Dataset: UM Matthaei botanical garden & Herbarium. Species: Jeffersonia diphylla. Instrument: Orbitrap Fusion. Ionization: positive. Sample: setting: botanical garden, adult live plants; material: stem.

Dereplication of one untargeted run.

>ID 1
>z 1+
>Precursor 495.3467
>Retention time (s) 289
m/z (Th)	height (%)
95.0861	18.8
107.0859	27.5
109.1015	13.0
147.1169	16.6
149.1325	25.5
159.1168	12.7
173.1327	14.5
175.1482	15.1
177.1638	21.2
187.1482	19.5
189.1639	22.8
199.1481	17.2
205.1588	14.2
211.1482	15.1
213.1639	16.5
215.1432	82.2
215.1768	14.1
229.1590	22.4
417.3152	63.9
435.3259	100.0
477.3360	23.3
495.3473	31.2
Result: Ion formula C32H47O4+; adduct and structure open.
Assigned peaks: 95.0861 = C7H11+ | 107.0859 = C8H11+ | 109.1015 = C8H13+ | 147.1169 = C11H15+ | 175.1482 = C13H19+ | 177.1638 = C13H21+ | 187.1482 = C14H19+ | 199.1481 = C15H19+ | 205.1588 = C14H21O+ | 211.1482 = C16H19+ | 213.1639 = C16H21+ | 215.1432 = C15H19O+ | 229.1590 = C16H21O+ | 417.3152 = C30H41O+ (C2H6O3 lost) | 435.3259 = C30H43O2+ (C2H4O2 lost) | 477.3360 = C32H45O3+ (H2O lost) | 495.3473 = C32H47O4+ precursor

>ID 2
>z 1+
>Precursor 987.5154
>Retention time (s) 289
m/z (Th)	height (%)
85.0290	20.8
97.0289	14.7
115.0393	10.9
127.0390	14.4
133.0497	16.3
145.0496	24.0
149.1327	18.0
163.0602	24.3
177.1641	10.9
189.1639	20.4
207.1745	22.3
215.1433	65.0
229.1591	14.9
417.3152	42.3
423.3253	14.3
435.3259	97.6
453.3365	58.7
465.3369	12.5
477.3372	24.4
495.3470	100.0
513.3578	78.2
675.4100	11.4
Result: Ion C49H79O20+, likely [M+H]+ of C49H78O20; structure open.
Assigned peaks: 85.0290 = C4H5O2+ | 97.0289 = C5H5O2+ | 115.0393 = C5H7O3+ | 127.0390 = C6H7O3+ | 133.0497 = C5H9O4+ | 145.0496 = C6H9O4+ | 163.0602 = C6H11O5+ | 177.1641 = C13H21+ | 207.1745 = C14H23O+ | 215.1433 = C15H19O+ | 229.1591 = C16H21O+ | 417.3152 = C30H41O+ | 423.3253 = C29H43O2+ | 435.3259 = C30H43O2+ | 453.3365 = C30H45O3+ | 465.3369 = C31H45O3+ | 477.3372 = C32H45O3+ | 495.3470 = C32H47O4+ | 513.3578 = C32H49O5+ | 675.4100 = C38H59O10+

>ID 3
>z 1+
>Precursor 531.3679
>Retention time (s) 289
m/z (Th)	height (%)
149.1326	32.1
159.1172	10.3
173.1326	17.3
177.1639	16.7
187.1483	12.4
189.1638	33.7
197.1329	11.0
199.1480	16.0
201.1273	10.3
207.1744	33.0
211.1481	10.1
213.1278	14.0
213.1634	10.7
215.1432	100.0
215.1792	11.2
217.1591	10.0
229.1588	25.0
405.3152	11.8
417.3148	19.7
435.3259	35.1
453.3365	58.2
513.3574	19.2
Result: Ion formula C32H51O6+; adduct and structure open.
Assigned peaks: 177.1639 = C13H21+ | 187.1483 = C14H19+ | 197.1329 = C15H17+ | 199.1480 = C15H19+ | 201.1273 = C14H17O+ | 207.1744 = C14H23O+ | 211.1481 = C16H19+ | 213.1278 = C15H17O+ | 213.1634 = C16H21+ | 215.1432 = C15H19O+ | 215.1792 = C16H23+ | 217.1591 = C15H21O+ | 229.1588 = C16H21O+ | 405.3152 = C29H41O+ (C3H10O5 lost) | 417.3148 = C30H41O+ (C2H10O5 lost) | 435.3259 = C30H43O2+ (C2H8O4 lost) | 453.3365 = C30H45O3+ (C2H6O3 lost) | 513.3574 = C32H49O5+ (H2O lost)

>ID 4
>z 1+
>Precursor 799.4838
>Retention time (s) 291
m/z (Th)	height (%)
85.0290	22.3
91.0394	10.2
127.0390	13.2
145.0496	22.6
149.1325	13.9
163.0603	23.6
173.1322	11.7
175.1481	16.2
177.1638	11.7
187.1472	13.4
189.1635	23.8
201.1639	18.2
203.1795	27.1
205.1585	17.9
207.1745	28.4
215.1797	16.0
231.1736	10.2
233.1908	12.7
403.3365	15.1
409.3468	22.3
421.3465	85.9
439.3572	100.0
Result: Ion C42H71O14+, likely [M+H]+ of C42H70O14; structure open.
Assigned peaks: 85.0290 = C4H5O2+ | 91.0394 = C3H7O3+ | 127.0390 = C6H7O3+ | 145.0496 = C6H9O4+ | 163.0603 = C6H11O5+ | 175.1481 = C13H19+ | 177.1638 = C13H21+ | 201.1639 = C15H21+ | 203.1795 = C15H23+ | 205.1585 = C14H21O+ | 207.1745 = C14H23O+ | 215.1797 = C16H23+ | 231.1736 = C16H23O+ | 233.1908 = C16H25O+ | 403.3365 = C30H43+ | 409.3468 = C29H45O+ | 421.3465 = C30H45O+ | 439.3572 = C30H47O2+

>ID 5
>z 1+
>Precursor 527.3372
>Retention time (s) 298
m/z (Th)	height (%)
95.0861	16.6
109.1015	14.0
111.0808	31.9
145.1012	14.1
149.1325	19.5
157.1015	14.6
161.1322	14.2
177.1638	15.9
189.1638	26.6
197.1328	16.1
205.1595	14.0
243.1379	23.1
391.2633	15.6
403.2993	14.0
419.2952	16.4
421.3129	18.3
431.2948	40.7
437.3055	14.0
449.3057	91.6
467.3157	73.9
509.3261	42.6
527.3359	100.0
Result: Ion formula C32H47O6+; adduct and structure open.
Assigned peaks: 95.0861 = C7H11+ | 109.1015 = C8H13+ | 111.0808 = C7H11O+ | 145.1012 = C11H13+ | 157.1015 = C12H13+ | 161.1322 = C12H17+ | 177.1638 = C13H21+ | 197.1328 = C15H17+ | 205.1595 = C14H21O+ | 243.1379 = C16H19O2+ | 391.2633 = C27H35O2+ (C5H12O4 lost) | 403.2993 = C29H39O+ (C3H8O5 lost) | 419.2952 = C29H39O2+ (C3H8O4 lost) | 431.2948 = C30H39O2+ (C2H8O4 lost) | 437.3055 = C29H41O3+ (C3H6O3 lost) | 449.3057 = C30H41O3+ (C2H6O3 lost) | 467.3157 = C30H43O4+ (C2H4O2 lost) | 509.3261 = C32H45O5+ (H2O lost) | 527.3359 = C32H47O6+ precursor

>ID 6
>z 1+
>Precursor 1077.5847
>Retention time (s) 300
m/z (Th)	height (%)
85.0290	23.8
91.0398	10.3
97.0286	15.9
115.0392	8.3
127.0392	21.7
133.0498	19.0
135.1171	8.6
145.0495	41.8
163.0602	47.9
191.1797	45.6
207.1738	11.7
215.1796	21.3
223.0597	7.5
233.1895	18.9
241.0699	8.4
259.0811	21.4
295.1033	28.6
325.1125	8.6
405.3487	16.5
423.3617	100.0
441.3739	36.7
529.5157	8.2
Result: Ion C53H89O22+, likely [M+H]+ of C53H88O22; structure open.
Assigned peaks: 85.0290 = C4H5O2+ | 91.0398 = C3H7O3+ | 97.0286 = C5H5O2+ | 115.0392 = C5H7O3+ | 127.0392 = C6H7O3+ | 133.0498 = C5H9O4+ | 135.1171 = C10H15+ | 145.0495 = C6H9O4+ | 163.0602 = C6H11O5+ | 191.1797 = C14H23+ | 207.1738 = C14H23O+ | 215.1796 = C16H23+ | 223.0597 = C11H11O5+ | 233.1895 = C16H25O+ | 241.0699 = C11H13O6+ | 259.0811 = C11H15O7+ | 295.1033 = C11H19O9+ | 325.1125 = C12H21O10+ | 423.3617 = C30H47O+ | 441.3739 = C30H49O2+

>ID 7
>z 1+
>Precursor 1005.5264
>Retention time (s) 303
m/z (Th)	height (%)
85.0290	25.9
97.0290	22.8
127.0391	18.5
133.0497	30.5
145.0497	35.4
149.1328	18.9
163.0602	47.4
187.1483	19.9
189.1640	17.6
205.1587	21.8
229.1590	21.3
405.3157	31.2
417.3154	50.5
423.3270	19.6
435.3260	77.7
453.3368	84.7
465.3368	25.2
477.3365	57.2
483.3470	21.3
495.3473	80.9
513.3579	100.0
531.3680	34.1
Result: Ion C49H81O21+, likely [M+H]+ of C49H80O21; structure open.
Assigned peaks: 85.0290 = C4H5O2+ | 97.0290 = C5H5O2+ | 127.0391 = C6H7O3+ | 133.0497 = C5H9O4+ | 145.0497 = C6H9O4+ | 163.0602 = C6H11O5+ | 187.1483 = C14H19+ | 205.1587 = C14H21O+ | 229.1590 = C16H21O+ | 405.3157 = C29H41O+ | 417.3154 = C30H41O+ | 423.3270 = C29H43O2+ | 435.3260 = C30H43O2+ | 453.3368 = C30H45O3+ | 465.3368 = C31H45O3+ | 477.3365 = C32H45O3+ | 483.3470 = C31H47O4+ | 495.3473 = C32H47O4+ | 513.3579 = C32H49O5+

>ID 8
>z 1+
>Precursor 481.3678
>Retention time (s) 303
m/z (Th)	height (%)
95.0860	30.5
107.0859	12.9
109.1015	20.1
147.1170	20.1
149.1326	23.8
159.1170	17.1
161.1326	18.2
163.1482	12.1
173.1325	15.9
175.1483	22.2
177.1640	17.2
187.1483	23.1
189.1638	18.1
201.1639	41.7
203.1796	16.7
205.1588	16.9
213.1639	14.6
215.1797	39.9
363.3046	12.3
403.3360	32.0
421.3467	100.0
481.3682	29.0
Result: Level 3: related to the [M+H-H2O]+ ion of 4,5,9,9,13,20,20-heptamethyl-24-oxahexacyclo[17.3.2.0<1,18>.0<4,17>.0<5,14>.0< 8,13>]tetracos-10-yl acetate, CC(=O)OC1CCC2(C)C(CCC3(C)C2CCC2C4C5OCC4(CCC5(C)C)CCC23C)C1(C)C, with +O -H2 (+13.9793 Da). Ion formula C32H49O3+. Most simply CH2 oxidized to a carbonyl, position undetermined. Treat the relationship as a lead only.
Assigned peaks: 95.0860 = C7H11+ | 107.0859 = C8H11+ | 109.1015 = C8H13+ | 147.1170 = C11H15+ | 161.1326 = C12H17+ | 163.1482 = C12H19+ | 175.1483 = C13H19+ | 177.1640 = C13H21+ | 187.1483 = C14H19+ | 201.1639 = C15H21+ | 203.1796 = C15H23+ | 205.1588 = C14H21O+ | 213.1639 = C16H21+ | 215.1797 = C16H23+ | 421.3467 = C30H45O+ (C2H4O2 lost) | 481.3682 = C32H49O3+ precursor

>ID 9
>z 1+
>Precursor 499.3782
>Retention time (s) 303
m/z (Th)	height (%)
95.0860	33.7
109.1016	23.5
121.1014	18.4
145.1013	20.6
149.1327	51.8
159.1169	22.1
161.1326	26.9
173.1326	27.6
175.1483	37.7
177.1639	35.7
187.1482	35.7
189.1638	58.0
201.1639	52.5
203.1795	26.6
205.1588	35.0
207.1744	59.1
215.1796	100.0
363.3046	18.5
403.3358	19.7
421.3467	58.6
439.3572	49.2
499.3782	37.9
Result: Ion formula C32H51O4+; adduct and structure open. Class: Prenol lipids.
Assigned peaks: 95.0860 = C7H11+ | 109.1016 = C8H13+ | 121.1014 = C9H13+ | 145.1013 = C11H13+ | 161.1326 = C12H17+ | 175.1483 = C13H19+ | 177.1639 = C13H21+ | 187.1482 = C14H19+ | 201.1639 = C15H21+ | 203.1795 = C15H23+ | 205.1588 = C14H21O+ | 207.1744 = C14H23O+ | 215.1796 = C16H23+ | 363.3046 = C27H39+ (C5H12O4 lost) | 403.3358 = C30H43+ (C2H8O4 lost) | 421.3467 = C30H45O+ (C2H6O3 lost) | 439.3572 = C30H47O2+ (C2H4O2 lost) | 499.3782 = C32H51O4+ precursor

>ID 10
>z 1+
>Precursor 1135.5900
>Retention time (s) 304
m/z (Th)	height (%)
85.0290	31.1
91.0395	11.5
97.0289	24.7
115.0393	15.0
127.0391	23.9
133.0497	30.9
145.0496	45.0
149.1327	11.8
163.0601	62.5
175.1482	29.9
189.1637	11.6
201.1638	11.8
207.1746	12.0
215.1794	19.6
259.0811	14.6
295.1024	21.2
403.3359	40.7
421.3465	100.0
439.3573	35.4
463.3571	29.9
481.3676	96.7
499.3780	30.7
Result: Ion formula C55H91O24+; adduct and structure open.
Assigned peaks: 85.0290 = C4H5O2+ | 91.0395 = C3H7O3+ | 97.0289 = C5H5O2+ | 115.0393 = C5H7O3+ | 127.0391 = C6H7O3+ | 133.0497 = C5H9O4+ | 145.0496 = C6H9O4+ | 163.0601 = C6H11O5+ | 175.1482 = C13H19+ | 201.1638 = C15H21+ | 207.1746 = C14H23O+ | 215.1794 = C16H23+ | 259.0811 = C11H15O7+ | 295.1024 = C11H19O9+ | 403.3359 = C30H43+ | 421.3465 = C30H45O+ | 439.3573 = C30H47O2+ | 463.3571 = C32H47O2+ | 481.3676 = C32H49O3+ | 499.3780 = C32H51O4+

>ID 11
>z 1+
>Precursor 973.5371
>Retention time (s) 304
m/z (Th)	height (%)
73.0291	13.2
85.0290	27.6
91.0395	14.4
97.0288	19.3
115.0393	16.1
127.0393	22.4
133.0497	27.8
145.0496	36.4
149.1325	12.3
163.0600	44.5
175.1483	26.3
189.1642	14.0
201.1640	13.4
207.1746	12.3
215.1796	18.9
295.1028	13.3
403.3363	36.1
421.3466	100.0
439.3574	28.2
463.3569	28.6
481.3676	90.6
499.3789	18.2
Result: Ion formula C49H81O19+; adduct and structure open.
Assigned peaks: 73.0291 = C3H5O2+ | 85.0290 = C4H5O2+ | 91.0395 = C3H7O3+ | 97.0288 = C5H5O2+ | 115.0393 = C5H7O3+ | 127.0393 = C6H7O3+ | 133.0497 = C5H9O4+ | 145.0496 = C6H9O4+ | 163.0600 = C6H11O5+ | 175.1483 = C13H19+ | 201.1640 = C15H21+ | 207.1746 = C14H23O+ | 215.1796 = C16H23+ | 295.1028 = C11H19O9+ | 403.3363 = C30H43+ | 421.3466 = C30H45O+ | 439.3574 = C30H47O2+ | 463.3569 = C32H47O2+ | 481.3676 = C32H49O3+ | 499.3789 = C32H51O4+

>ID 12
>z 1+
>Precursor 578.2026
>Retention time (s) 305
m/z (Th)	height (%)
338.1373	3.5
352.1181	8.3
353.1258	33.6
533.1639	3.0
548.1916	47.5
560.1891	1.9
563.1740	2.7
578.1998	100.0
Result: Not annotated.
